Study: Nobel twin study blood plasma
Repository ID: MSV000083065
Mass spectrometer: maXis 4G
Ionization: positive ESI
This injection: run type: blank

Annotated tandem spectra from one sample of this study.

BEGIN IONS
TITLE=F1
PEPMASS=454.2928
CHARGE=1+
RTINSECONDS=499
81.0706 9 C6H9+
85.1002 18 C6H13+
115.0347 10
136.9358 15
194.9983 9
209.0736 9
247.1559 9
282.2832 12
285.1862 10
290.1267 10
294.2154 11
313.1763 9 C13H30O6P+ loss of C8H15NO
313.2726 100 C19H37O3+ loss of C2H8NO4P
314.2798 47
360.2595 12
371.2590 9
436.2832 31 C21H43NO6P+ loss of H2O
454.2926 51 C21H45NO7P+ (precursor)
END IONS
Ion formula C21H45NO7P+; adduct and structure open. Likely class: Glycerophospholipids. Confidence 0.99.

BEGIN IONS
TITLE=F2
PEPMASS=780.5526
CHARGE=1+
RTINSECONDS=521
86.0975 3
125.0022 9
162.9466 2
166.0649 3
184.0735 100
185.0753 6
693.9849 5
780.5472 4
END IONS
Ion formula C42H80NNaO8P+; adduct and structure open. Likely class: Glycerophospholipids. Another ion of the same compound would help confirm this. Confidence 0.97.

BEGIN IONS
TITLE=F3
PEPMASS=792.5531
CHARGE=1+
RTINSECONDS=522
86.0960 8 C5H12N+
121.0993 4
124.9976 7
146.9819 3
184.0739 100 C5H15NO4P+
185.0782 16
186.0784 8
433.2740 3
604.5428 5
649.5159 16
650.5353 4
667.2131 3
788.6079 13
789.5929 3
789.6385 3
790.5459 3
790.6457 3
792.5571 5 C45H79NO8P+ (precursor)
END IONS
Ion formula probably C45H79NO8P+.

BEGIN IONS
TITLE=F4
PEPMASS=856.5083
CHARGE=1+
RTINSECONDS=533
86.0969 15
107.0864 15 C8H11+
169.1028 14
184.0744 100
205.0925 14
333.9504 14
372.2101 14
375.1541 14
393.1971 16
434.2093 17
552.2737 16 C28H43NO8P+
601.4999 19 C42H65O2+
671.4984 64
672.5040 38
673.5254 14
832.5057 15
836.4697 14
854.5339 15
END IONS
Level 3: PS 42:10 | C48H74NO10P | [M+H]+.

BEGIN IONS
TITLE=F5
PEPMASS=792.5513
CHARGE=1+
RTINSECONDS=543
86.0987 6
95.0877 5
124.9997 11 C2H6O4P+
146.9849 3
149.1333 3
184.0737 100 C5H15NO4P+
185.0768 20
186.0789 5
603.5369 5
604.5308 3
649.5232 12
650.5227 4
651.5322 3
784.8387 2
788.6075 21
789.6295 6
790.5342 4
790.6144 4
END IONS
Ion formula probably C45H79NO8P+.

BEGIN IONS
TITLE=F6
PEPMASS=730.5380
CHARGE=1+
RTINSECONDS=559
86.0965 3
125.0009 8
184.0743 100 C5H15NO4P+
185.0758 9
730.5410 25 C40H77NO8P+ (precursor)
END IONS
Ion formula C40H77NO8P+; adduct and structure open. Likely class: Glycerophospholipids. Confidence 1.00.

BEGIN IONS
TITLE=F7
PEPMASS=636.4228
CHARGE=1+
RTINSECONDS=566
86.0978 4
104.1063 4
124.9998 18 C2H6O4P+
184.0749 100 C12H10NO+
185.0745 9
193.1214 2
231.1309 2
239.0472 2
265.9918 2
280.0604 2
293.1344 2
313.2745 2
412.7386 2
523.2480 2
598.2745 3
633.3906 2
634.3416 2
636.4225 57 C32H63NO9P+ (precursor)
END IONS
Ion formula C32H63NO9P+; adduct and structure open. Likely class: Glycerophospholipids. Confidence 0.99.

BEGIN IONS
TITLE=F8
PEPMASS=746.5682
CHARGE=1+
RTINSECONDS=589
86.0973 5 C5H12N+
167.0355 3
183.9474 4
184.0740 100 C5H15NO4P+
185.0778 7
236.2379 4
239.1403 3
262.1360 4
264.2739 7
434.7727 3
444.2147 6
476.3160 4 C24H47NO6P+
573.5015 4
732.4325 4
743.4422 5
743.9411 8
744.6083 5
746.5662 21 C41H81NO8P+ (precursor)
END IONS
C41H81NO8P+; most likely C41H80NO8P as [M+H]+. No structure assigned. Likely class: Glycerophospholipids. Confidence 0.99.

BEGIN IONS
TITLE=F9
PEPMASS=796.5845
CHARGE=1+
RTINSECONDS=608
86.0972 4 C5H12N+
125.0011 10
184.0742 100 C5H15NO4P+
185.0775 4
796.5882 5 C45H83NO8P+ (precursor)
END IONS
Ion formula C45H83NO8P+; adduct and structure open. Confidence 1.00.

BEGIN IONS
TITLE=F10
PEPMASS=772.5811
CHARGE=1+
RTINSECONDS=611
86.0963 2
125.0011 12
146.9851 4 C4H4O4P+
166.0628 3
184.0740 100 C5H15NO4P+
185.0774 7
573.4873 3
595.4680 7 C32H68O7P+ loss of C11H15NO
719.4648 4
769.5785 2
772.5795 8 C43H83NO8P+ (precursor)
END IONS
C43H83NO8P+; most likely C43H82NO8P as [M+H]+. No structure assigned. Likely class: Glycerophospholipids. Confidence 0.96.

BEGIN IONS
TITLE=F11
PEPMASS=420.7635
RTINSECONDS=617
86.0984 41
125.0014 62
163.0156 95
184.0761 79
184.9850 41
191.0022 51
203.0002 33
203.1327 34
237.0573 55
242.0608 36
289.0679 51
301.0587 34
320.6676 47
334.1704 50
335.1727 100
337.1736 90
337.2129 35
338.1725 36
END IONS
No confident match or formula.

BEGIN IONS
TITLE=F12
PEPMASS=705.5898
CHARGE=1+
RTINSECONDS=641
86.0971 3
125.0002 9 C2H6O4P+
184.0741 100 C5H15NO4P+
185.0781 6
703.5750 11
705.5897 12 C39H82N2O6P+ (precursor)
END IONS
[M+H]+ of SM 34:0;O2, C39H81N2O6P (rule-based lipid annotation). Only the total of carbons and double bonds is known.

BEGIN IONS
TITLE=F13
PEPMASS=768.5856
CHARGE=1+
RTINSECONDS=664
86.0970 3
125.0008 8 C2H6O4P+
184.0741 100 C5H15NO4P+
185.0783 5
625.5188 12
626.5245 7 C37H73NO4P+ loss of C7H10O3
766.5730 3
768.5878 14 C44H83NO7P+ (precursor)
END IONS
[M+H]+ of PC O-36:4, C44H82NO7P. Confidence 0.93.

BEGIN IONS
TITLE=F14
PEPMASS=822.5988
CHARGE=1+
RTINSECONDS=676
86.0977 7
125.0006 10 C2H6O4P+
146.9826 12
184.0737 100 C5H15NO4P+
185.0779 4
550.3287 2
623.5019 3
645.4835 11 C36H70O7P+ loss of C11H15NO
769.4764 4
820.6177 7
822.5981 16 C47H85NO8P+ (precursor)
END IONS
Ion formula probably C47H85NO8P+.

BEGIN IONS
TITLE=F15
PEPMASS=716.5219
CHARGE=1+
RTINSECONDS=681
83.0853 2
86.0965 6 C5H12N+
121.1047 2
123.1182 2
125.0001 10 C2H6O4P+
137.1286 3
161.1330 3
184.0739 100 C5H15NO4P+
185.0795 3
189.1632 3
280.1610 3
313.2769 3
325.1716 3
495.2619 3
575.5034 50 C37H67O4+ loss of C2H8NO4P
576.5057 24
577.5010 8
714.6168 3
END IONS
Ion formula C39H75NO8P+; adduct and structure open. Likely class: Glycerophospholipids. Confidence 1.00.

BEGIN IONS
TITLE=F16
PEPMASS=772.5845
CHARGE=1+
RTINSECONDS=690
86.0971 3
125.0006 8 C2H6O4P+
184.0741 100 C5H15NO4P+
185.0770 6
770.5696 11
772.5865 13 C43H83NO8P+ (precursor)
END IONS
Ion formula C43H83NO8P+; adduct and structure open. Likely class: Glycerophospholipids. Confidence 1.00.

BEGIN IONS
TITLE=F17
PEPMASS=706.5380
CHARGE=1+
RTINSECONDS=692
86.0981 2
125.0002 6 C2H6O4P+
184.0739 100 C5H15NO4P+
185.0779 6
706.5385 30 C38H77NO8P+ (precursor)
END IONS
phosphatidylcholine; PC 30:0; C38H76NO8P; [M+H]+.

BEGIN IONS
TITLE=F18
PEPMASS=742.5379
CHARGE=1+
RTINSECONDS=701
81.0705 3
83.0859 3
95.0868 6
109.1017 4
121.1030 3
123.1165 4
125.0003 5 C2H6O4P+
135.1179 4
184.0738 88 C5H15NO4P+
263.2359 3
265.2539 4
308.2943 3
339.2910 3
601.5198 100 C39H69O4+ loss of C2H8NO4P
602.5225 51
603.5247 12
605.5578 3
742.5411 15 C41H77NO8P+ (precursor)
END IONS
Ion formula C41H77NO8P+; adduct and structure open. Likely class: Glycerophospholipids. Confidence 0.99.

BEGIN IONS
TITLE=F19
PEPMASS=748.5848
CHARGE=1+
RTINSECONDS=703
86.0970 5 C5H12N+
124.9992 8 C2H6O4P+
146.9816 3
184.0736 100 C5H15NO4P+
185.0763 7
186.0773 2
549.4874 2
603.5307 2
605.5464 6
607.5521 2
745.5815 5
746.5621 4
748.5841 23 C41H83NO8P+ (precursor)
END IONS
C41H83NO8P+; most likely C41H82NO8P as [M+H]+. No structure assigned. Likely class: Glycerophospholipids. Confidence 0.97.

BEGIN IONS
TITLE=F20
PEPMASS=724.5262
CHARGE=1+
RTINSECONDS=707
81.0706 5 C6H9+
129.0555 8 C6H9O3+
184.0743 100 C5H15NO4P+
185.0764 6
186.0770 5
264.2695 9 C18H34N+
267.2815 6
361.2747 70 C23H37O3+
362.2752 38
364.2588 33 C22H36O4+•
365.2625 7
484.2833 14 C25H43NO6P+
583.5107 34 C39H67O3+ loss of C2H8NO4P
584.5184 23 C35H71NO3P+ loss of C6H4O4
663.4526 8
685.4357 9
721.5901 16
724.5323 18 C41H75NO7P+ (precursor)
END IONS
Ion formula C41H75NO7P+; adduct and structure open. Likely class: Glycerophospholipids. Confidence 0.99.

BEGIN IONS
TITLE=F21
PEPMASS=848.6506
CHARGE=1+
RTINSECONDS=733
125.0005 13 C2H6O4P+
184.0741 100 C5H15NO4P+
185.0783 4
268.9271 2
434.0060 2
807.9896 10
848.6466 15
END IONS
Lipid: PC O-42:6 (C50H90NO7P, [M+H]+).

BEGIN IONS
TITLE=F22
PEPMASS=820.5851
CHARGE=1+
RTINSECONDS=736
86.0974 3
124.9998 8 C2H6O4P+
184.0738 100 C5H15NO4P+
185.0764 6
186.0783 2
816.6793 2
820.5861 18 C47H83NO8P+ (precursor)
END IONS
Ion formula C47H83NO8P+; adduct and structure open. Confidence 0.99.

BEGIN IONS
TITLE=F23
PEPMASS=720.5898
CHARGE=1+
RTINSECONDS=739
86.0982 3
124.9997 6 C2H6O4P+
184.0743 100
185.0766 5
720.5922 28 C40H83NO7P+ (precursor)
END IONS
[M+H]+ of PC O-32:0, C40H82NO7P (rule-based lipid annotation).

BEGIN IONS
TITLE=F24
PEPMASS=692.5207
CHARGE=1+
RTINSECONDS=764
95.0873 4
109.1025 6
123.1174 6 C9H15+
155.0160 5
184.0733 28 C5H15NO4P+
185.0811 6 C9H13O4+
187.1361 4
190.9987 5
277.2182 4
282.2791 19 C18H36NO+
313.2814 4
353.2496 7
455.3063 4
502.3260 4
551.5040 100 C35H67O4+ loss of C2H8NO4P
552.5090 47
553.5089 15
675.6038 6
END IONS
Ion formula C37H75NO8P+; adduct and structure open. Confidence 1.00.

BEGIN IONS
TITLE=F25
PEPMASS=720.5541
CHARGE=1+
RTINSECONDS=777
86.0981 3
124.9998 8 C2H6O4P+
184.0740 100 C5H15NO4P+
185.0769 5
308.2938 2
577.5195 39 C37H69O4+ loss of C2H10NO4P
578.5237 14
718.5380 4
720.5554 31 C39H79NO8P+ (precursor)
END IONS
phosphatidylcholine; PC 31:0; C39H78NO8P; [M+H]+.

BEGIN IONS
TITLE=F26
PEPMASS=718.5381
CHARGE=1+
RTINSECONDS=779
81.0707 3
83.0863 2
86.0969 4 C5H12N+
109.1022 4
125.0004 10 C2H6O4P+
135.1172 3
184.0739 100 C5H15NO4P+
185.0786 6
239.2381 3
308.2943 3
313.2756 2
577.5196 60 C37H69O4+ loss of C2H8NO4P
578.5217 26
579.5266 5
718.5361 8 C39H77NO8P+ (precursor)
END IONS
Ion formula C39H77NO8P+; adduct and structure open. Likely class: Glycerophospholipids. Confidence 1.00.
